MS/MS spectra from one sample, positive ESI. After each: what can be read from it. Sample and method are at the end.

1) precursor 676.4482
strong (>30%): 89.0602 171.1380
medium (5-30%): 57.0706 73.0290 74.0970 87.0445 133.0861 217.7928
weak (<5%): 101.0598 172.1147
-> Ion C31H66NO14+, likely [M+NH4]+ of C31H62O14; structure open. Likely class: Glycerolipids. Confidence 0.95. tR 8.1 min.
Peak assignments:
171.1380 C10H19O2+
133.0861 C6H13O3+
101.0598 C5H9O2+
89.0602 C4H9O2+
87.0445 C4H7O2+
73.0290 C3H5O2+
57.0706 C4H9+
Ranked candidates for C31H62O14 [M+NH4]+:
0.11 CCCCCCCC(=O)OCCOCCOCCOCCOCCOCCOCC(O)COCCOCCOCCOCCO (in silico)
0.04 CCCCCCCC(=O)OCCOCCOCCOCCOCCOCCOCCOCCOCCOCCOCC(O)CO (in silico)
0.03 CCCCCCCC(=O)OCCOCCOCCOCCOCCOCCOCCOCC(O)COCCOCCOCCO (in silico)
0.82 none of these

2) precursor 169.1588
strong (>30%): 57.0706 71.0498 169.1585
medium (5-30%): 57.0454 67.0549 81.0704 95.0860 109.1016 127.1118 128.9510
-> Composition C11H21O+; not identified further. Confidence 1.00. tR 8.1 min.
Peak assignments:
169.1585 C11H21O+ precursor
127.1118 C8H15O+ (loss of C3H6)
109.1016 C8H13+ (loss of C3H8O)
95.0860 C7H11+ (loss of C4H10O)
81.0704 C6H9+ (loss of C5H12O)
71.0498 C4H7O+ (loss of C7H14)
67.0549 C5H7+
57.0706 C4H9+

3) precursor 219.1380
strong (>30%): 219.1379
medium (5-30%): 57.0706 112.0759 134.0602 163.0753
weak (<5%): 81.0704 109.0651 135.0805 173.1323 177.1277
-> Composition C14H19O2+; not identified further. Confidence 0.96. tR 8.2 min.
Peak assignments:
219.1379 C14H19O2+ precursor
177.1277 C12H17O+ (loss of C2H2O)
173.1323 C13H17+ (loss of CH2O2)
163.0753 C10H11O2+ (loss of C4H8)
135.0805 C9H11O+ (loss of C5H8O)
109.0651 C7H9O+
81.0704 C6H9+
57.0706 C4H9+

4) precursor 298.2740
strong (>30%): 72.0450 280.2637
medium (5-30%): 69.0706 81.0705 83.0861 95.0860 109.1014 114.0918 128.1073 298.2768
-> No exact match. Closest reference: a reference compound, CC(C)CNC(=O)CCCCCCCCCO ([M+H]+ 244.2271), shifted by +54.0470 (+C4H6). That gives C18H35NO2 ([M+H]+). The formula is firmer than the structure. tR 8.2 min.
Peak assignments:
298.2768 C18H36NO2+ precursor
280.2637 C18H34NO+ (loss of H2O)
128.1073 C7H14NO+
114.0918 C6H12NO+
109.1014 C8H13+
95.0860 C7H11+
83.0861 C6H11+
81.0705 C6H9+
72.0450 C3H6NO+
69.0706 C5H9+

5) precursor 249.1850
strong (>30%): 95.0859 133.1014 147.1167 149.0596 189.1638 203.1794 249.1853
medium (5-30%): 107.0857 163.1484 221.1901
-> Composition C16H25O2+; not identified further. Confidence 1.00. tR 8.2 min.
Peak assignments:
249.1853 C16H25O2+ precursor
221.1901 C15H25O+ (loss of CO)
203.1794 C15H23+ (loss of CH2O2)
189.1638 C14H21+ (loss of C2H4O2)
163.1484 C12H19+ (loss of C4H6O2)
149.0596 C9H9O2+
147.1167 C11H15+
133.1014 C10H13+
107.0857 C8H11+
95.0859 C7H11+

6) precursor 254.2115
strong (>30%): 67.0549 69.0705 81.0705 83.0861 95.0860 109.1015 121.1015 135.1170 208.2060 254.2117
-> Composition C15H28NO2+; not identified further. Confidence 0.99. tR 8.2 min.
Peak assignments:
254.2117 C15H28NO2+ precursor
208.2060 C14H26N+ (loss of CH2O2)
135.1170 C10H15+
121.1015 C9H13+
109.1015 C8H13+
95.0860 C7H11+
83.0861 C6H11+
81.0705 C6H9+
69.0705 C5H9+
67.0549 C5H7+

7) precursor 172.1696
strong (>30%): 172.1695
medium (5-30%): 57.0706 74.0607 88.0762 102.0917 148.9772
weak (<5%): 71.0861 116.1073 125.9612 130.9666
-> Ion C10H22NO+, likely [M+H]+ of C10H21NO; structure open. Likely class: Fatty Acyls. Confidence 1.00. tR 8.3 min.
Peak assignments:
172.1695 C10H22NO+ precursor
116.1073 C6H14NO+ (loss of C4H8)
102.0917 C5H12NO+ (loss of C5H10)
88.0762 C4H10NO+ (loss of C6H12)
74.0607 C3H8NO+ (loss of C7H14)
71.0861 C5H11+
57.0706 C4H9+
Ranked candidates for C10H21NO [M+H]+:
0.49 Decanamide, CCCCCCCCCC(N)=O
0.51 none of these

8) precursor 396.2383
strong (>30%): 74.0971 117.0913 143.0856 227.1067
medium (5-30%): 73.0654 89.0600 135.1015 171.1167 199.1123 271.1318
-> Composition C21H34NO6+; not identified further. Confidence 0.96. tR 8.3 min.
Peak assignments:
199.1123 C14H15O+
171.1167 C13H15+
143.0856 C11H11+
135.1015 C6H15O3+
117.0913 C6H13O2+
73.0654 C4H9O+

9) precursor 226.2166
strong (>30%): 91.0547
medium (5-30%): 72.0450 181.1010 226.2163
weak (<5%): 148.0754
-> Composition C14H28NO+; not identified further. Another ion of the same compound would help confirm this. Confidence 0.97. tR 8.3 min.
Peak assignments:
226.2163 C14H28NO+ precursor
91.0547 C7H7+
72.0450 C3H6NO+

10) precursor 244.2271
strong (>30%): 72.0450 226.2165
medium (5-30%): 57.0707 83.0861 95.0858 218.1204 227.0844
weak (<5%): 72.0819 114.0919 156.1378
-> Ion C14H30NO2+, likely [M+H]+ of C14H29NO2; structure open. Confidence 0.97. tR 8.3 min.
Peak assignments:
226.2165 C14H28NO+ (loss of H2O)
156.1378 C9H18NO+ (loss of C5H12O)
114.0919 C6H12NO+
95.0858 C7H11+
83.0861 C6H11+
72.0819 C4H10N+
72.0450 C3H6NO+
57.0707 C4H9+

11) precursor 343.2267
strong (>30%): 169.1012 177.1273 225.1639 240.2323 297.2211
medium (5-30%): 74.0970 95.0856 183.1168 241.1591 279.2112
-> Composition C22H31O3+; not identified further. Confidence 1.00. tR 8.4 min.
Peak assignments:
279.2112 C21H27+ (loss of CH2O2 + H2O)
241.1591 C17H21O+
225.1639 C17H21+
183.1168 C14H15+
177.1273 C12H17O+
169.1012 C13H13+
95.0856 C7H11+

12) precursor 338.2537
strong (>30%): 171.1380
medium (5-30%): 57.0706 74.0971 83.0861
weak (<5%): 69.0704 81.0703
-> Ion C16H36NO6+, likely [M+NH4]+ of C16H32O6; structure open. Likely class: Fatty Acyls. Confidence 0.95. tR 8.4 min.
Peak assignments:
171.1380 C10H19O2+
83.0861 C6H11+
57.0706 C4H9+
Ranked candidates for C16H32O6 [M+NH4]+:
0.07 CCCCC(CC)C(=O)OCCOCCOCCOCCO
0.03 2-[2-[2-(2-hydroxyethoxy)ethoxy]ethoxy]ethyl octanoate, CCCCCCCC(=O)OCCOCCOCCOCCO
0.03 CCCC(CCC)C(=O)OCCOCCOCCOCCO (in silico)
0.87 none of these

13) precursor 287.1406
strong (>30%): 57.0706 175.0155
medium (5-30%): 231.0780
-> Ion C14H24O4P+, likely [M+H]+ of C14H23O4P; structure open. Confidence 0.97. tR 8.4 min.
Peak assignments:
231.0780 C10H16O4P+ (loss of C4H8)
175.0155 C6H8O4P+
57.0706 C4H9+
Ranked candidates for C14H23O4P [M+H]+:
0.30 (2,4-ditert-butylphenyl) dihydrogen phosphate, CC(C)(C)c1ccc(OP(=O)(O)O)c(C(C)(C)C)c1
0.20 (3,5-ditert-butylphenyl) dihydrogen phosphate, CC(C)(C)c1cc(OP(=O)(O)O)cc(C(C)(C)C)c1
0.50 none of these

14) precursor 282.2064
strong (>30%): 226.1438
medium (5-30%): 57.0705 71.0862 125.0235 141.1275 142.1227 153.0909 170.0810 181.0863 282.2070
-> Ion C16H28NO3+, likely [M+H]+ of C16H27NO3; structure open. Confidence 0.94. tR 8.4 min.
Peak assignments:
282.2070 C16H28NO3+ precursor
226.1438 C12H20NO3+ (loss of C4H8)
181.0863 C10H13O3+
170.0810 C8H12NO3+
153.0909 C9H13O2+
142.1227 C8H16NO+
141.1275 C9H17O+
125.0235 C6H5O3+
71.0862 C5H11+
57.0705 C4H9+

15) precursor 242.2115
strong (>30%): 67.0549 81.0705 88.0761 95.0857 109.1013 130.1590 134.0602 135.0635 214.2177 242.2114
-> Composition C14H28NO2+; not identified further. Confidence 0.99. tR 8.4 min.
Peak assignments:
242.2114 C14H28NO2+ precursor
214.2177 C13H28NO+ (loss of CO)
109.1013 C8H13+
95.0857 C7H11+
81.0705 C6H9+
67.0549 C5H7+

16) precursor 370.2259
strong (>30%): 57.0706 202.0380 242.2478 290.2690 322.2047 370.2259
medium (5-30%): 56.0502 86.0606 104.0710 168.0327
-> Ion C16H36NO6S+, likely [M+H]+ of C16H35NO6S; structure open. Likely class: Organic sulfuric acids and derivatives. Confidence 0.90. tR 8.4 min.
Peak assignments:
370.2259 C16H36NO6S+ precursor
290.2690 C16H36NO3+ (loss of SO3)
242.2478 C15H32NO+
202.0380 C4H12NO6S+
168.0327 C4H10NO4S+
104.0710 C4H10NO2+
86.0606 C4H8NO+
57.0706 C4H9+
56.0502 C3H6N+
Ranked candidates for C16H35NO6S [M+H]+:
0.22 CCCCCCCCCCCC[N+]([O-])(CCO)CCOS(=O)(=O)O (in silico)
0.78 none of these

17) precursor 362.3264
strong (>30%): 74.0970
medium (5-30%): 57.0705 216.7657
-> Composition C20H44NO4+; not identified further. Confidence 0.98. tR 8.4 min.
Peak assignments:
74.0970 C4H12N+
57.0705 C4H9+

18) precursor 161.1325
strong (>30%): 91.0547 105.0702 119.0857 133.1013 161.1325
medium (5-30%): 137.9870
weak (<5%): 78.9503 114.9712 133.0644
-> Composition C12H17+; not identified further. Confidence 1.00. tR 8.4 min.
Peak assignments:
161.1325 C12H17+ precursor
133.1013 C10H13+ (loss of C2H4)
119.0857 C9H11+ (loss of C3H6)
105.0702 C8H9+ (loss of C4H8)
91.0547 C7H7+ (loss of C5H10)

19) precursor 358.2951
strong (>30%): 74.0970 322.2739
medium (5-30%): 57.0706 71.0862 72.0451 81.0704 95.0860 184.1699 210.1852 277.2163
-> Composition C20H40NO4+; not identified further. Confidence 0.92. tR 8.4 min.
Peak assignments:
277.2163 C18H29O2+ (loss of C2H11NO2)
210.1852 C13H24NO+
184.1699 C11H22NO+
95.0860 C7H11+
81.0704 C6H9+
74.0970 C4H12N+
72.0451 C3H6NO+
71.0862 C5H11+
57.0706 C4H9+

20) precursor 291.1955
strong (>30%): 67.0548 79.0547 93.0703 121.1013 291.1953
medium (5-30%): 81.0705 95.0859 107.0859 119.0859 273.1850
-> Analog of FA 18:4; mass difference +13.9793, +O -H2. Formula C18H26O3, [M+H]+. Suggests CH2 oxidized to a carbonyl. The formula is firmer than the structure. tR 8.5 min.
Peak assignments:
291.1953 C18H27O3+ precursor
273.1850 C18H25O2+ (loss of H2O)
121.1013 C9H13+
119.0859 C9H11+
107.0859 C8H11+
95.0859 C7H11+
93.0703 C7H9+
81.0705 C6H9+
79.0547 C6H7+
67.0548 C5H7+

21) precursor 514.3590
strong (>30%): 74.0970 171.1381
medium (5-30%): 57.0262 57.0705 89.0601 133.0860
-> Composition C24H52NO10+; not identified further. Confidence 1.00. tR 8.6 min.
Peak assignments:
171.1381 C10H19O2+
133.0860 C6H13O3+
89.0601 C4H9O2+
57.0705 C4H9+

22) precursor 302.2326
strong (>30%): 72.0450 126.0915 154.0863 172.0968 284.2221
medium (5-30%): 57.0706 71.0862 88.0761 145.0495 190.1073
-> Ion C16H32NO4+, likely [M+H]+ of C16H31NO4; structure open. Likely class: Fatty Acyls. Confidence 0.95. tR 8.6 min.
Peak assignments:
284.2221 C16H30NO3+ (loss of H2O)
190.1073 C8H16NO4+
172.0968 C8H14NO3+
154.0863 C8H12NO2+
145.0495 C6H9O4+
126.0915 C7H12NO+
88.0761 C4H10NO+
72.0450 C3H6NO+
71.0862 C5H11+
57.0706 C4H9+

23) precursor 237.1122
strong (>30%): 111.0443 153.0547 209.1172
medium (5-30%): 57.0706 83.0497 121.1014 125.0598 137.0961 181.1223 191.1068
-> Composition C13H17O4+; not identified further. Confidence 0.99. tR 8.6 min.
Peak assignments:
209.1172 C12H17O3+ (loss of CO)
191.1068 C12H15O2+ (loss of CH2O2)
181.1223 C11H17O2+ (loss of C2O2)
153.0547 C8H9O3+ (loss of C5H8O)
137.0961 C9H13O+
125.0598 C7H9O2+
121.1014 C9H13+
111.0443 C6H7O2+
83.0497 C5H7O+
57.0706 C4H9+
Ranked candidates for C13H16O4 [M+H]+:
0.11 CC1(C)CC(=O)C2=C(C1)OC1OC(=O)CC21C
0.06 CC1(C)CC(=O)C2=C(C1)OC1(CCC(=O)O1)C2
0.83 none of these

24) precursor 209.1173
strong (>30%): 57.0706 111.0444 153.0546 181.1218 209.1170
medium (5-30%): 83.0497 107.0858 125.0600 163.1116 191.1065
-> Composition C12H17O3+; not identified further. Confidence 1.00. tR 8.6 min.
Peak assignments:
209.1170 C12H17O3+ precursor
191.1065 C12H15O2+ (loss of H2O)
163.1116 C11H15O+ (loss of CH2O2)
153.0546 C8H9O3+ (loss of C4H8)
125.0600 C7H9O2+ (loss of C5H8O)
111.0444 C6H7O2+ (loss of C6H10O)
107.0858 C8H11+
83.0497 C5H7O+
57.0706 C4H9+

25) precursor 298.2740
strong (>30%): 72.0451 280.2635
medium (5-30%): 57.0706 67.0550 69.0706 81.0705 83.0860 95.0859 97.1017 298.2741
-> Composition C18H36NO2+; not identified further. Confidence 0.99. tR 8.6 min.
Peak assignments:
298.2741 C18H36NO2+ precursor
280.2635 C18H34NO+ (loss of H2O)
97.1017 C7H13+
95.0859 C7H11+
83.0860 C6H11+
81.0705 C6H9+
72.0451 C3H6NO+
69.0706 C5H9+
67.0550 C5H7+
57.0706 C4H9+

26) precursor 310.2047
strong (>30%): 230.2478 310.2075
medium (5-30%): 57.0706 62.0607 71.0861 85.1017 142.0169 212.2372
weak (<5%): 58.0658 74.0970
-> Ion C14H32NO4S+, likely [M+H]+ of C14H31NO4S; structure open. Likely class: Organic sulfuric acids and derivatives. Confidence 0.92. tR 8.6 min.
Peak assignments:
310.2075 C14H32NO4S+ precursor
230.2478 C14H32NO+ (loss of SO3)
212.2372 C14H30N+ (loss of H2O4S)
142.0169 C2H8NO4S+
85.1017 C6H13+
71.0861 C5H11+
62.0607 C2H8NO+
58.0658 C3H8N+
57.0706 C4H9+

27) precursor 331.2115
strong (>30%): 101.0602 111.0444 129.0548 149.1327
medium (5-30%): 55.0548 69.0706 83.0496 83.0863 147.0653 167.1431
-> Ion C17H31O6+, likely [M+H]+ of C17H30O6; structure open. Confidence 0.96. tR 8.6 min.
Peak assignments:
167.1431 C11H19O+
149.1327 C11H17+
147.0653 C6H11O4+
129.0548 C6H9O3+
111.0444 C6H7O2+
101.0602 C5H9O2+
83.0863 C6H11+
83.0496 C5H7O+
69.0706 C5H9+
55.0548 C4H7+
Ranked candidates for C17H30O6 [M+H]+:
0.08 O=C(O)CCCCCCCCCCOC(=O)CCCCC(=O)O (in silico)
0.03 CCCCCCCCC(CC(=O)O)OC(=O)CCCCC(=O)O (in silico)
0.89 none of these

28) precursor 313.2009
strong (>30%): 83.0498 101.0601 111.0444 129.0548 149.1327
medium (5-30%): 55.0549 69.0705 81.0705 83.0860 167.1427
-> Composition C17H29O5+; not identified further. Confidence 0.99. tR 8.6 min.
Peak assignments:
167.1427 C11H19O+
149.1327 C11H17+
129.0548 C6H9O3+
111.0444 C6H7O2+
101.0601 C5H9O2+
83.0860 C6H11+
83.0498 C5H7O+
81.0705 C6H9+
69.0705 C5H9+
55.0549 C4H7+

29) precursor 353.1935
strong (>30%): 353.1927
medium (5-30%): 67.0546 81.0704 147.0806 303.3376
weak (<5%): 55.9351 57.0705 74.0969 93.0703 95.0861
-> Ion C17H30NaO6+, likely [M+Na]+ of C17H30O6; structure open. Another ion of the same compound would help confirm this. Confidence 0.92. tR 8.6 min.
Peak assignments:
353.1927 C17H30NaO6+ precursor
147.0806 C10H11O+
95.0861 C7H11+
93.0703 C7H9+
81.0704 C6H9+
67.0546 C5H7+
57.0705 C4H9+

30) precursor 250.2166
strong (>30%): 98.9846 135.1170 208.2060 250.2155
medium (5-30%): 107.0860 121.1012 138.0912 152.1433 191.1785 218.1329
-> Composition C16H28NO+; not identified further. Confidence 0.99. tR 8.7 min.
Peak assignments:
250.2155 C16H28NO+ precursor
208.2060 C14H26N+ (loss of C2H2O)
152.1433 C10H18N+ (loss of C6H10O)
138.0912 C8H12NO+
135.1170 C10H15+
121.1012 C9H13+
107.0860 C8H11+

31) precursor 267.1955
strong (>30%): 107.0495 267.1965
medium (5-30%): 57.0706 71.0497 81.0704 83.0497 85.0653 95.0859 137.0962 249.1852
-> Composition C16H27O3+; not identified further. Confidence 1.00. tR 8.7 min.
Peak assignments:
267.1965 C16H27O3+ precursor
249.1852 C16H25O2+ (loss of H2O)
137.0962 C9H13O+
107.0495 C7H7O+
95.0859 C7H11+
85.0653 C5H9O+
83.0497 C5H7O+
81.0704 C6H9+
71.0497 C4H7O+
57.0706 C4H9+

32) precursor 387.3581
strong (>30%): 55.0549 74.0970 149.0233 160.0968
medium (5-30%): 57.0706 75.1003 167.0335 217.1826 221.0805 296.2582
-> Unknown. tR 8.8 min.

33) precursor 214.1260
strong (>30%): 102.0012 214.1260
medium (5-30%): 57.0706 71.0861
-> Best structure, with high confidence: Octhilinone, CCCCCCCCn1sccc1=O (C11H19NOS, [M+H]+). Confidence 0.97. tR 8.8 min.
Peak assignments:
214.1260 C11H20NOS+ precursor
102.0012 C3H4NOS+
71.0861 C5H11+
57.0706 C4H9+
Ranked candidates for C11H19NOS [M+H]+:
0.97 Octhilinone, CCCCCCCCn1sccc1=O
0.03 none of these

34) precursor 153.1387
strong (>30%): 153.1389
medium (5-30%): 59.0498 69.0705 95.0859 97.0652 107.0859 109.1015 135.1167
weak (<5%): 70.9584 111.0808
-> Composition C9H17N2+; not identified further. Another ion of the same compound would help confirm this. Confidence 0.98. tR 8.8 min.
Peak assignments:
153.1389 C9H17N2+ precursor
109.1015 C8H13+ (loss of CH4N2)
107.0859 C8H11+ (loss of CH6N2)
95.0859 C7H11+ (loss of C2H6N2)
69.0705 C5H9+ (loss of C4H8N2)

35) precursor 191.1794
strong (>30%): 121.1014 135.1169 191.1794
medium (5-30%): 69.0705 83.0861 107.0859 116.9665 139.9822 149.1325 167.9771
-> Composition C14H23+; not identified further. Confidence 1.00. tR 8.8 min.
Peak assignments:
191.1794 C14H23+ precursor
149.1325 C11H17+ (loss of C3H6)
135.1169 C10H15+ (loss of C4H8)
121.1014 C9H13+ (loss of C5H10)
107.0859 C8H11+ (loss of C6H12)
83.0861 C6H11+
69.0705 C5H9+
Ranked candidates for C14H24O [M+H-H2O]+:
0.08 CC(C)=CC1(O)C2(C)CCC(C2)C1(C)C
0.04 2-methyl-4-(2,6,6-trimethylcyclohexen-1-yl)but-3-en-2-ol, CC1=C(C=CC(C)(C)O)C(C)(C)CCC1
0.03 1,2,3,3,5,6-hexamethylbicyclo[2.2.2]oct-5-en-2-ol, CC1=C(C)C2(C)CCC1C(C)(C)C2(C)O
0.85 none of these

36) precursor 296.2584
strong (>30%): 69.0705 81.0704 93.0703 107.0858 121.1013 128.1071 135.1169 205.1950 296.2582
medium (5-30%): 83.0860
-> Composition C18H34NO2+; not identified further. Confidence 1.00. Possibly an in-source product of scan 32. tR 8.8 min.
Peak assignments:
296.2582 C18H34NO2+ precursor
205.1950 C15H25+ (loss of C3H9NO2)
135.1169 C10H15+
121.1013 C9H13+
107.0858 C8H11+
93.0703 C7H9+
83.0860 C6H11+
81.0704 C6H9+
69.0705 C5H9+

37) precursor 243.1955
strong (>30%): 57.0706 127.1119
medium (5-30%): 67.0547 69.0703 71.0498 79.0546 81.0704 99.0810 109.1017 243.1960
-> Composition C14H27O3+; not identified further. Confidence 0.99. tR 8.9 min.
Peak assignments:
243.1960 C14H27O3+ precursor
127.1119 C8H15O+
109.1017 C8H13+
99.0810 C6H11O+
81.0704 C6H9+
79.0546 C6H7+
71.0498 C4H7O+
69.0703 C5H9+
67.0547 C5H7+
57.0706 C4H9+

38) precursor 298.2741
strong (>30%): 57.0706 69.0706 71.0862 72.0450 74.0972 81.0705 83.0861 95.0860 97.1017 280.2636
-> Composition C18H36NO2+; not identified further. Confidence 1.00. tR 9.0 min.
Peak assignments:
280.2636 C18H34NO+ (loss of H2O)
97.1017 C7H13+
95.0860 C7H11+
83.0861 C6H11+
81.0705 C6H9+
74.0972 C4H12N+
72.0450 C3H6NO+
71.0862 C5H11+
69.0706 C5H9+
57.0706 C4H9+

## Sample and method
MS platform: Q Exactive HF
Preparation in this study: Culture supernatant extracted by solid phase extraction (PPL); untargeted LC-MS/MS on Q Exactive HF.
Sample metadata: extract: solid phase extraction (PPL); run type: medium control
Project: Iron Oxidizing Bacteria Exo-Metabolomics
